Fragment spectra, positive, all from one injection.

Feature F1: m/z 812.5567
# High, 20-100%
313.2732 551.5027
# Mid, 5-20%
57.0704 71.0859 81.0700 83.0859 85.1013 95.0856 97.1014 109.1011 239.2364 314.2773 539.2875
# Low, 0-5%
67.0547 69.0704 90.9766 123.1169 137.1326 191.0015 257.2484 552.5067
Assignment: SQDG 16:0_16:0, C41H78O12S, [M+NH4]+; sulfoquinovosyldiacylglycerol by its class-specific fragments. Observed at 8.2 min.
Assigned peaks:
m/z 57.0704 C4H9+
m/z 67.0547 C5H7+
m/z 69.0704 C5H9+
m/z 71.0859 C5H11+
m/z 81.0700 C6H9+
m/z 83.0859 C6H11+
m/z 85.1013 C6H13+
m/z 95.0856 C7H11+
m/z 97.1014 C7H13+
m/z 109.1011 C8H13+
m/z 123.1169 C9H15+
m/z 239.2364 C16H31O+
m/z 313.2732 C19H37O3+
m/z 539.2875 C25H47O10S+
m/z 551.5027 C35H67O4+

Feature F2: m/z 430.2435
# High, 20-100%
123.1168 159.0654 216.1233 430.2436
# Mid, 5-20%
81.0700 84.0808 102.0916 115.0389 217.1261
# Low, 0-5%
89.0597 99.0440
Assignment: Composition C21H36NO8+; not identified further. Likely class: Carboxylic acids and derivatives. (p = 0.99). Observed at 2.3 min.
Assigned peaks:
m/z 81.0700 C6H9+
m/z 84.0808 C5H10N+
m/z 99.0440 C5H7O2+
m/z 102.0916 C5H12NO+
m/z 115.0389 C5H7O3+
m/z 123.1168 C9H15+
m/z 159.0654 C7H11O4+
m/z 216.1233 C10H18NO4+
m/z 430.2436 precursor

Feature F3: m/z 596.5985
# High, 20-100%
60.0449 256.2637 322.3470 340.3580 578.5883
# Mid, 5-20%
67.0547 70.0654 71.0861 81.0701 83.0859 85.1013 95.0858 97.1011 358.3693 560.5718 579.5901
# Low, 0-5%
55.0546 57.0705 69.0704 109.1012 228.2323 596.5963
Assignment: Likely formula C38H77NO3 ([M+H]+, ion C38H78NO3+). Likely class: Sphingolipids. (p = 0.95). Observed at 7.1 min.
Assigned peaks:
m/z 55.0546 C4H7+
m/z 57.0705 C4H9+
m/z 60.0449 C2H6NO+
m/z 67.0547 C5H7+
m/z 70.0654 C4H8N+
m/z 71.0861 C5H11+
m/z 81.0701 C6H9+
m/z 83.0859 C6H11+
m/z 85.1013 C6H13+
m/z 95.0858 C7H11+
m/z 97.1011 C7H13+
m/z 109.1012 C8H13+
m/z 256.2637 C16H34NO+
m/z 322.3470 C22H44N+
m/z 340.3580 C22H46NO+
m/z 358.3693 C22H48NO2+
m/z 578.5883 C38H76NO2+ (loss of H2O)
m/z 596.5963 precursor

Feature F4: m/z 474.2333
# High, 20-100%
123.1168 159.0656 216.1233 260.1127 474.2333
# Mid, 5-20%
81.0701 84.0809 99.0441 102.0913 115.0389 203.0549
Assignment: Best ion formula, uncertain: C22H36NO10+. (p = 0.70). Observed at 2.0 min.
Assigned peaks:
m/z 81.0701 C6H9+
m/z 84.0809 C5H10N+
m/z 99.0441 C5H7O2+
m/z 102.0913 C5H12NO+
m/z 115.0389 C5H7O3+
m/z 123.1168 C9H15+
m/z 159.0656 C7H11O4+
m/z 203.0549 C8H11O6+
m/z 216.1233 C10H18NO4+
m/z 260.1127 C11H18NO6+
m/z 474.2333 precursor

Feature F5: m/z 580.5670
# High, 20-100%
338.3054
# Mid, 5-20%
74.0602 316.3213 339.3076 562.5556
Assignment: Likely formula C37H73NO3 ([M+H]+, ion C37H74NO3+). (p = 0.98). Observed at 6.0 min.
Assigned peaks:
m/z 74.0602 C3H8NO+
m/z 316.3213 C19H42NO2+
m/z 338.3054 C21H40NO2+
m/z 562.5556 C37H72NO2+ (loss of H2O)

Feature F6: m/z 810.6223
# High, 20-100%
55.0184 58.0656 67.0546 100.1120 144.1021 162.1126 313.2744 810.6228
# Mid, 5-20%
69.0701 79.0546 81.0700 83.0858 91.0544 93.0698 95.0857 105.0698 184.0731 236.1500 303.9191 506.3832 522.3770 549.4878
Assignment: [M+H]+ of DGTS 40:7, C50H83NO7 (rule-based lipid annotation). Observed at 5.5 min.
Assigned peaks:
m/z 55.0184 C3H3O+
m/z 58.0656 C3H8N+
m/z 67.0546 C5H7+
m/z 69.0701 C5H9+
m/z 79.0546 C6H7+
m/z 81.0700 C6H9+
m/z 83.0858 C6H11+
m/z 91.0544 C7H7+
m/z 93.0698 C7H9+
m/z 95.0857 C7H11+
m/z 100.1120 C6H14N+
m/z 105.0698 C8H9+
m/z 144.1021 C7H14NO2+
m/z 162.1126 C7H16NO3+
m/z 236.1500 C10H22NO5+
m/z 313.2744 C19H37O3+
m/z 506.3832 C30H52NO5+
m/z 549.4878 C35H65O4+
m/z 810.6228 precursor

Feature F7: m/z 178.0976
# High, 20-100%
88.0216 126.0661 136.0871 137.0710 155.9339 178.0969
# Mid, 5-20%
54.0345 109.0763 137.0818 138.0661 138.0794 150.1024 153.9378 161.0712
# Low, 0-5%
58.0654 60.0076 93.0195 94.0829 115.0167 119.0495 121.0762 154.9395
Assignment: Composition C9H12N3O+; not identified further. (p = 0.94). Observed at 7.2 min.
Assigned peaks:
m/z 54.0345 C3H4N+ (loss of C6H8N2O)
m/z 58.0654 C3H8N+ (loss of C6H4N2O)
m/z 109.0763 C6H9N2+ (loss of C3H3NO)
m/z 119.0495 C8H7O+ (loss of CH5N3)
m/z 121.0762 C7H9N2+ (loss of C2H3NO)
m/z 126.0661 C5H8N3O+ (loss of C4H4)
m/z 136.0871 C7H10N3+ (loss of C2H2O)
m/z 137.0710 C7H9N2O+ (loss of C2H3N)
m/z 138.0661 C6H8N3O+ (loss of C3H4)
m/z 138.0794 C7H10N2O+•
m/z 150.1024 C8H12N3+ (loss of CO)
m/z 161.0712 C9H9N2O+ (loss of NH3)
m/z 178.0969 precursor

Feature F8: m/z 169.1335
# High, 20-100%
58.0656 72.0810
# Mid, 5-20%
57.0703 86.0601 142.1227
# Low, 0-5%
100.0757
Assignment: Composition C9H17N2O+; not identified further. (p = 1.00). Observed at 2.1 min.
Assigned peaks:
m/z 57.0703 C4H9+ (loss of C5H8N2O)
m/z 58.0656 C3H8N+ (loss of C6H9NO)
m/z 72.0810 C4H10N+ (loss of C5H7NO)
m/z 86.0601 C4H8NO+ (loss of C5H9N)
m/z 100.0757 C5H10NO+ (loss of C4H7N)
m/z 142.1227 C8H16NO+ (loss of HCN)

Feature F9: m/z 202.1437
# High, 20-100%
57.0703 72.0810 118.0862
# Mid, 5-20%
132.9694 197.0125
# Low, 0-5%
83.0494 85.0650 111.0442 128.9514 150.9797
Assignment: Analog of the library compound (CCCCC(=O)NC(CC(C)C)C(=O)O); mass difference -14.0157, -CH2. So [M+H]+ of C10H19NO3. Most simply one CH2 fewer (demethylated form or lower homolog), position undetermined. Treat the relationship as a lead only. Observed at 2.3 min.
Assigned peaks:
m/z 57.0703 C4H9+ (loss of C6H11NO3)
m/z 72.0810 C4H10N+ (loss of C6H10O3)
m/z 83.0494 C5H7O+ (loss of C5H13NO2)
m/z 85.0650 C5H9O+ (loss of C5H11NO2)
m/z 111.0442 C6H7O2+ (loss of C4H13NO)
m/z 118.0862 C5H12NO2+ (loss of C5H8O)

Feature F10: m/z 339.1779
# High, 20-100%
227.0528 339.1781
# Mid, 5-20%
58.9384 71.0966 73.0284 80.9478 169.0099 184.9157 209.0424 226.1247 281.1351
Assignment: Likely formula C16H28O6 ([M+Na]+, ion C16H28NaO6+). (p = 0.91). Observed at 3.9 min.
Assigned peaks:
m/z 73.0284 C3H5O2+
m/z 169.0099 C5H6NaO5+ (loss of C11H22O)
m/z 209.0424 C8H10NaO5+ (loss of C8H18O)
m/z 227.0528 C8H12NaO6+ (loss of C8H16)
m/z 339.1781 precursor

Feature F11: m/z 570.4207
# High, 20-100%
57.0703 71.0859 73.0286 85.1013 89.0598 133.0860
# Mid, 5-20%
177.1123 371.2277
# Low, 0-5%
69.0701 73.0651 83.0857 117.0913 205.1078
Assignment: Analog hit: Polidocanol | CCCCCCCCCCCCOCCOCCOCCOCCOCCOCCOCCOCCOCCO | [M+NH4]+ | delta -30.0470 | -C2H6. Likely C28H56O10, observed as [M+NH4]+. Treat the relationship as a lead only. Observed at 5.0 min.
Assigned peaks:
m/z 57.0703 C4H9+
m/z 69.0701 C5H9+
m/z 71.0859 C5H11+
m/z 73.0651 C4H9O+
m/z 83.0857 C6H11+
m/z 85.1013 C6H13+
m/z 89.0598 C4H9O2+
m/z 117.0913 C6H13O2+
m/z 133.0860 C6H13O3+
m/z 177.1123 C8H17O4+

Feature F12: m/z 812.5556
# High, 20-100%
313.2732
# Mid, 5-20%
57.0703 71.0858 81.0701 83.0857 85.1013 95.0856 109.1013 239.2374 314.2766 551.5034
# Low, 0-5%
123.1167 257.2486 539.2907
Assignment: SQDG 16:0_16:0, C41H78O12S, [M+NH4]+; sulfoquinovosyldiacylglycerol by its class-specific fragments. Observed at 7.3 min.
Assigned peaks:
m/z 57.0703 C4H9+
m/z 71.0858 C5H11+
m/z 81.0701 C6H9+
m/z 83.0857 C6H11+
m/z 85.1013 C6H13+
m/z 95.0856 C7H11+
m/z 109.1013 C8H13+
m/z 239.2374 C16H31O+
m/z 313.2732 C19H37O3+
m/z 551.5034 C35H67O4+

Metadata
Mass spectrometer: Q Exactive
Method: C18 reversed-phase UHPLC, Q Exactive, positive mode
Run type: blank
Data set: EMP 500 Metabolomics
